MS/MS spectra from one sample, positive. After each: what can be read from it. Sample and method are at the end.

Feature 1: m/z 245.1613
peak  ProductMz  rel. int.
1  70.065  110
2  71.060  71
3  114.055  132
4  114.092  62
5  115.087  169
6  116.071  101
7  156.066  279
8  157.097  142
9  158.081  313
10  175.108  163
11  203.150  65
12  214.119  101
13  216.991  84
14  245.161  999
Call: Likely formula C10H20N4O3 ([M+H]+, ion C10H21N4O3+). Class: Carboxylic acids and derivatives. (p = 0.93). Retention time: 2.1 min.
Assigned peaks: 245.161 = precursor; 214.119 = C9H16N3O3+; 203.150 = C8H19N4O2+; 175.108 = C7H15N2O3+; 158.081 = C7H12NO3+; 157.097 = C7H13N2O2+; 156.066 = C7H10NO3+; 116.071 = C5H10NO2+; 115.087 = C5H11N2O+; 114.092 = C6H12NO+; 114.055 = C5H8NO2+; 71.060 = C3H7N2+; 70.065 = C4H8N+
Structure candidates for C10H20N4O3 [M+H]+, most likely first: 0.16 CN=C(NC)NCCCC(NC(C)=O)C(=O)O (in silico); 0.84 something else

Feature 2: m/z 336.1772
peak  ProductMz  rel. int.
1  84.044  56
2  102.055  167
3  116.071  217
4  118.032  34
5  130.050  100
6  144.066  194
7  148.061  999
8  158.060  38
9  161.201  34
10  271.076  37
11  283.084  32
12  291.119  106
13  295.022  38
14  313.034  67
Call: Likely formula C13H22N2O7 ([M+NH4]+, ion C13H26N3O7+). Class: Carboxylic acids and derivatives. (p = 0.95). Retention time: 2.3 min.
Assigned peaks: 291.119 = C11H19N2O7+; 148.061 = C5H10NO4+; 144.066 = C6H10NO3+; 130.050 = C5H8NO3+; 116.071 = C5H10NO2+; 102.055 = C4H8NO2+; 84.044 = C4H6NO+

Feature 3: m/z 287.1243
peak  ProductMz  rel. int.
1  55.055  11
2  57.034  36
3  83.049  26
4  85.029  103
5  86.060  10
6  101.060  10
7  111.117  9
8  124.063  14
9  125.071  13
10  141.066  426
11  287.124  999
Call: Likely formula C12H18N2O6 ([M+H]+, ion C12H19N2O6+). (p = 0.75). Retention time: 2.3 min.
Assigned peaks: 287.124 = precursor; 141.066 = C6H9N2O2+; 85.029 = C4H5O2+; 83.049 = C5H7O+; 57.034 = C3H5O+

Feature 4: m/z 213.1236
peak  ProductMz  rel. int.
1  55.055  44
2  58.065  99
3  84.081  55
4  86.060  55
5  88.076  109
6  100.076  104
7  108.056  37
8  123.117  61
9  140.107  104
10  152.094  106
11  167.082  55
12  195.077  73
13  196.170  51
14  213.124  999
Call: The ion is C10H17N2O3+. (p = 0.98). Retention time: 2.4 min.
Assigned peaks: 213.124 = precursor; 167.082 = C8H11N2O2+; 152.094 = C8H12N2O+•; 140.107 = C8H14NO+; 123.117 = C9H15+; 108.056 = C7H8O+•; 100.076 = C5H10NO+; 88.076 = C4H10NO+; 86.060 = C4H8NO+; 84.081 = C5H10N+; 58.065 = C3H8N+; 55.055 = C4H7+

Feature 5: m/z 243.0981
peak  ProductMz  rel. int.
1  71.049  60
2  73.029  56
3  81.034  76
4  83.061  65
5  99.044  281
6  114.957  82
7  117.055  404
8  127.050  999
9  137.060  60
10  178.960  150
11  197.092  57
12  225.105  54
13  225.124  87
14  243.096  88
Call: Likely formula C10H14N2O5 ([M+H]+, ion C10H15N2O5+). (p = 0.96). Retention time: 2.4 min.
Assigned peaks: 243.096 = precursor; 197.092 = C9H13N2O3+; 137.060 = C8H9O2+; 127.050 = C5H7N2O2+; 117.055 = C5H9O3+; 99.044 = C5H7O2+; 83.061 = C4H7N2+; 81.034 = C5H5O+; 73.029 = C3H5O2+; 71.049 = C4H7O+
Structure candidates for C10H14N2O5 [M+H]+, most likely first: 0.15 Thymidine, Cc1cn(C2CC(O)C(CO)O2)c(=O)[nH]c1=O; 0.03 CC=C1C(=O)NC(=O)N1C1CC(O)C(CO)O1; 0.82 something else

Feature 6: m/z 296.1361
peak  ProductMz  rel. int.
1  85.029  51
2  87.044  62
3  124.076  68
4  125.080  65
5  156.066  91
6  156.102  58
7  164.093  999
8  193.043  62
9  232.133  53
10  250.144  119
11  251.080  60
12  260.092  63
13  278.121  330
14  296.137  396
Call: Likely formula C12H17N5O4 ([M+H]+, ion C12H18N5O4+). (p = 0.91). Retention time: 2.7 min.
Assigned peaks: 296.137 = precursor; 164.093 = C7H10N5+; 156.102 = C8H14NO2+; 156.066 = C7H10NO3+; 124.076 = C7H10NO+; 87.044 = C4H7O2+; 85.029 = C4H5O2+
Structure candidates for C12H17N5O4 [M+H]+, most likely first: 0.13 N6,N6-Dimethyladenosine, CN(C)c1ncnc2c1ncn2C1OC(CO)C(O)C1O; 0.06 n6-ethyladenosine, CCNc1ncnc2c1ncn2C1OC(CO)C(O)C1O; 0.81 something else

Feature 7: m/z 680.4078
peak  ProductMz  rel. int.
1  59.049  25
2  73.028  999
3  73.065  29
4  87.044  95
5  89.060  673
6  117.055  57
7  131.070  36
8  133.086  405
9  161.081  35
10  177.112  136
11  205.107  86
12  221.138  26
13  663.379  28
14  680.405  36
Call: Likely formula C29H58O16 ([M+NH4]+, ion C29H62NO16+). Class: Carboxylic acids and derivatives. (p = 0.91). Retention time: 4.1 min.
Assigned peaks: 680.405 = precursor; 205.107 = C9H17O5+; 177.112 = C8H17O4+; 133.086 = C6H13O3+; 117.055 = C5H9O3+; 89.060 = C4H9O2+; 87.044 = C4H7O2+; 73.028 = C3H5O2+
Structure candidates for C29H58O16 [M+NH4]+, most likely first: 0.18 O=COCCOCCOCCOCCOCCOCCOCCOCCOCCOCCOCCOCCOCCOCCO (in silico); 0.07 O=C(O)CCOCCOCCOCCOCCOCCOCCOCCOCCOCCOCCOCCOCCOCCO; 0.04 COC(=O)COCCOCCOCCOCCOCCOCCOCCOCCOCCOCCOCCOCCOCCO; 0.71 something else

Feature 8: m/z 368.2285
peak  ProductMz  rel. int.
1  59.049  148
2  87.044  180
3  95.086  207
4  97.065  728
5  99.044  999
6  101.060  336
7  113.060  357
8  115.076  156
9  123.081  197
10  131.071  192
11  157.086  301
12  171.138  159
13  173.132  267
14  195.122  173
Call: Likely formula C16H30O8 ([M+NH4]+, ion C16H34NO8+). (p = 0.96). Retention time: 4.2 min.
Assigned peaks: 195.122 = C8H19O5+; 173.132 = C13H17+; 171.138 = C10H19O2+; 157.086 = C8H13O3+; 131.071 = C6H11O3+; 123.081 = C8H11O+; 115.076 = C6H11O2+; 113.060 = C6H9O2+; 101.060 = C5H9O2+; 99.044 = C5H7O2+; 97.065 = C6H9O+; 95.086 = C7H11+; 87.044 = C4H7O2+; 59.049 = C3H7O+

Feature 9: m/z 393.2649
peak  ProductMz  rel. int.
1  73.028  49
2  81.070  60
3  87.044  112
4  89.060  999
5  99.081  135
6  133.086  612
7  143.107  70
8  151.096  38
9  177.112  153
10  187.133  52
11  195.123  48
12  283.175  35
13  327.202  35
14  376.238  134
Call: No confident match or formula. Retention time: 4.3 min.

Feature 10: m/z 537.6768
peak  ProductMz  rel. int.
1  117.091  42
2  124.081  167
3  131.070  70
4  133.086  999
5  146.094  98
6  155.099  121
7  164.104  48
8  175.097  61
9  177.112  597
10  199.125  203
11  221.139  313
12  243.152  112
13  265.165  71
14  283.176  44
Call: Unassigned. Retention time: 4.5 min.

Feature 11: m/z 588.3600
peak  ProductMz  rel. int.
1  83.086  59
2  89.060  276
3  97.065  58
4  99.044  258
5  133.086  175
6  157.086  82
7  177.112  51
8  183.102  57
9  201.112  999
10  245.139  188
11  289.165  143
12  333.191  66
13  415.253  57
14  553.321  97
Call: Likely formula C26H50O13 ([M+NH4]+, ion C26H54NO13+). Class: Fatty Acyls. (p = 0.98). Retention time: 4.5 min.
Assigned peaks: 553.321 = C26H49O12+; 415.253 = C18H39O10+; 289.165 = C14H25O6+; 245.139 = C12H21O5+; 201.112 = C10H17O4+; 183.102 = C10H15O3+; 177.112 = C8H17O4+; 157.086 = C8H13O3+; 133.086 = C6H13O3+; 99.044 = C5H7O2+; 97.065 = C6H9O+; 89.060 = C4H9O2+; 83.086 = C6H11+
Structure candidates for C26H50O13 [M+NH4]+, most likely first: 0.19 O=C(CCCCCCC(=O)OCCOCCOCCOCCOCCO)OCCOCCOCCOCCO (in silico); 0.81 something else

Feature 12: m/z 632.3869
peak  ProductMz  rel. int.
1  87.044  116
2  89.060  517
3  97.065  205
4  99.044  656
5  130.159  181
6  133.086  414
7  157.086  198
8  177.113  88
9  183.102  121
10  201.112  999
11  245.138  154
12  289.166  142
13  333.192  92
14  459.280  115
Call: Likely formula C28H54O14 ([M+NH4]+, ion C28H58NO14+). (p = 0.94). Retention time: 4.6 min.
Assigned peaks: 459.280 = C20H43O11+; 333.192 = C16H29O7+; 289.166 = C14H25O6+; 245.138 = C12H21O5+; 201.112 = C10H17O4+; 183.102 = C10H15O3+; 177.113 = C8H17O4+; 157.086 = C8H13O3+; 133.086 = C6H13O3+; 99.044 = C5H7O2+; 97.065 = C6H9O+; 89.060 = C4H9O2+; 87.044 = C4H7O2+
Structure candidates for C28H54O14 [M+NH4]+, most likely first: 0.13 O=C(CCCCCCC(=O)OCCOCCOCCOCCOCCO)OCCOCCOCCOCCOCCO (in silico); 0.06 O=C(O)CCCCCCC(=O)OCCOCCOCCOCCOCCOCCOCCOCCOCCOCCO (in silico); 0.81 something else

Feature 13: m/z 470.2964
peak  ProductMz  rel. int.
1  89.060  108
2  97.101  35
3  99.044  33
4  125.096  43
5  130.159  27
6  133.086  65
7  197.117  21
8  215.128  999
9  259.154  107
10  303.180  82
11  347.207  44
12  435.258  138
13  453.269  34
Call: Likely formula C21H40O10 ([M+NH4]+, ion C21H44NO10+). (p = 0.97). Retention time: 4.7 min.
Assigned peaks: 435.258 = C21H39O9+; 215.128 = C11H19O4+; 133.086 = C6H13O3+; 125.096 = C8H13O+; 89.060 = C4H9O2+
Structure candidates for C21H40O10 [M+NH4]+, most likely first: 0.21 O=C(O)CCCCCCCC(=O)OCCOCCOCCOCCOCCOCCO (in silico); 0.79 something else

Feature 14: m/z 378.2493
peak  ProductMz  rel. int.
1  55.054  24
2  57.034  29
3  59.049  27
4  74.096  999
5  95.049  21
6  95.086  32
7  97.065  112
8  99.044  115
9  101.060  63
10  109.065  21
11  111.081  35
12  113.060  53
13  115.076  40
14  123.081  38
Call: The ion is C18H36NO7+. (p = 0.96). Retention time: 5.5 min.
Assigned peaks: 113.060 = C6H9O2+; 101.060 = C5H9O2+; 99.044 = C5H7O2+; 97.065 = C6H9O+

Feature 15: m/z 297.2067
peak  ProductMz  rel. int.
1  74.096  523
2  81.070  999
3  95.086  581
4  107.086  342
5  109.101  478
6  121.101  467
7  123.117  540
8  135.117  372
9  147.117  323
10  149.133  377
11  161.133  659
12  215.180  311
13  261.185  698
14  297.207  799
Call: The ion is C17H29O4+. (p = 0.95). Retention time: 5.7 min.
Assigned peaks: 297.207 = precursor; 261.185 = C17H25O2+; 215.180 = C16H23+; 161.133 = C12H17+; 149.133 = C11H17+; 147.117 = C11H15+; 135.117 = C10H15+; 123.117 = C9H15+; 121.101 = C9H13+; 109.101 = C8H13+; 107.086 = C8H11+; 95.086 = C7H11+; 81.070 = C6H9+

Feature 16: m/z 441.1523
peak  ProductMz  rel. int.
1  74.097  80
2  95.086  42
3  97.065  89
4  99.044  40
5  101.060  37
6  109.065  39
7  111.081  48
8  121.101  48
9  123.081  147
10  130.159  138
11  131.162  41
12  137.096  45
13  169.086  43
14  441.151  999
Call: Likely formula C22H26O8 ([M+Na]+, ion C22H26NaO8+). Another ion of the same compound would help confirm this. (p = 0.92). Retention time: 5.7 min.
Assigned peaks: 441.151 = precursor; 169.086 = C9H13O3+; 137.096 = C9H13O+; 123.081 = C8H11O+; 121.101 = C9H13+; 111.081 = C7H11O+; 109.065 = C7H9O+; 101.060 = C5H9O2+; 99.044 = C5H7O2+; 97.065 = C6H9O+; 95.086 = C7H11+

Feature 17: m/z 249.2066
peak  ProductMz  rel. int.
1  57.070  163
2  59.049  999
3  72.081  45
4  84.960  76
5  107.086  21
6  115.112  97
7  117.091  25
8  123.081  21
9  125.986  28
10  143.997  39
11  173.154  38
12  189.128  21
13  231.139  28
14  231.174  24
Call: Likely formula C13H28O4 ([M+H]+, ion C13H29O4+). Class: Organooxygen compounds. (p = 0.96). Retention time: 6.1 min.
Assigned peaks: 115.112 = C7H15O+; 59.049 = C3H7O+; 57.070 = C4H9+
Structure candidates for C13H28O4 [M+H]+, most likely first: 0.11 Tri(propylene glycol) butyl ether, CCCCOCC(C)OCC(C)OCC(C)O; 0.04 2-[2-(2-butoxypropoxy)propoxy]propan-1-ol, CCCCOC(C)COC(C)COC(C)CO; 0.03 3-[3-(3-butoxypropoxy)propoxy]propan-1-ol, CCCCOCCCOCCCOCCCO; 0.82 something else

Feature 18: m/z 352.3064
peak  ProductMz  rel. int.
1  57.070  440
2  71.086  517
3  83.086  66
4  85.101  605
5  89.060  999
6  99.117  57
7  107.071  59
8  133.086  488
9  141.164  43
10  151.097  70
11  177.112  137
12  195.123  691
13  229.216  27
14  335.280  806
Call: Likely formula C18H38O5 ([M+NH4]+, ion C18H42NO5+). Class: Organooxygen compounds. (p = 0.96). Retention time: 7.8 min.
Assigned peaks: 335.280 = C18H39O5+; 195.123 = C8H19O5+; 151.097 = C6H15O4+; 141.164 = C10H21+; 107.071 = C4H11O3+; 99.117 = C7H15+; 85.101 = C6H13+; 83.086 = C6H11+; 71.086 = C5H11+; 57.070 = C4H9+
Structure candidates for C18H38O5 [M+NH4]+, most likely first: 0.37 2-[2-[2-(2-decoxyethoxy)ethoxy]ethoxy]ethanol, CCCCCCCCCCOCCOCCOCCOCCO; 0.05 2-[2-[2-[2-(8-methylnonoxy)ethoxy]ethoxy]ethoxy]ethanol, CC(C)CCCCCCCOCCOCCOCCOCCO; 0.58 something else

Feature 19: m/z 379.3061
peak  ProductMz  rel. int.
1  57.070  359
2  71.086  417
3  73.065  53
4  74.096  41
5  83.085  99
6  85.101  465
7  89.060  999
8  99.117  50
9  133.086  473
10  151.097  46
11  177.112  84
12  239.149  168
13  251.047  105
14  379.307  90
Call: The ion is C20H43O6+. Class: Organooxygen compounds. (p = 1.00). Retention time: 7.8 min.
Assigned peaks: 379.307 = precursor; 239.149 = C10H23O6+; 177.112 = C8H17O4+; 151.097 = C6H15O4+; 133.086 = C6H13O3+; 99.117 = C7H15+; 89.060 = C4H9O2+; 85.101 = C6H13+; 83.085 = C6H11+; 73.065 = C4H9O+; 71.086 = C5H11+; 57.070 = C4H9+

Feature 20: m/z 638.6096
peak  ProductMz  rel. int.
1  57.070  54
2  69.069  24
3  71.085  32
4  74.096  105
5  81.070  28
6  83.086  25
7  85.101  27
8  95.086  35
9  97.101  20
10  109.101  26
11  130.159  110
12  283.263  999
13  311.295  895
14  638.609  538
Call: The ion is C40H80NO4+. (p = 0.95). Retention time: 10.6 min.
Assigned peaks: 638.609 = precursor; 311.295 = C20H39O2+; 283.263 = C18H35O2+; 57.070 = C4H9+

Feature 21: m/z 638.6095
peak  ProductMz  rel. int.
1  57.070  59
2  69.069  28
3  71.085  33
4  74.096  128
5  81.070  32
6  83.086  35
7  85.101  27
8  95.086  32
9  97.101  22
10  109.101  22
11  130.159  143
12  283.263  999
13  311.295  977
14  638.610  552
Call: The ion is C40H80NO4+. (p = 0.95). Retention time: 11.1 min.
Assigned peaks: 638.610 = precursor; 311.295 = C20H39O2+; 283.263 = C18H35O2+; 57.070 = C4H9+

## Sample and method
Organism listed for the study: Cyanobacteria
MS platform: Q Exactive
Preparation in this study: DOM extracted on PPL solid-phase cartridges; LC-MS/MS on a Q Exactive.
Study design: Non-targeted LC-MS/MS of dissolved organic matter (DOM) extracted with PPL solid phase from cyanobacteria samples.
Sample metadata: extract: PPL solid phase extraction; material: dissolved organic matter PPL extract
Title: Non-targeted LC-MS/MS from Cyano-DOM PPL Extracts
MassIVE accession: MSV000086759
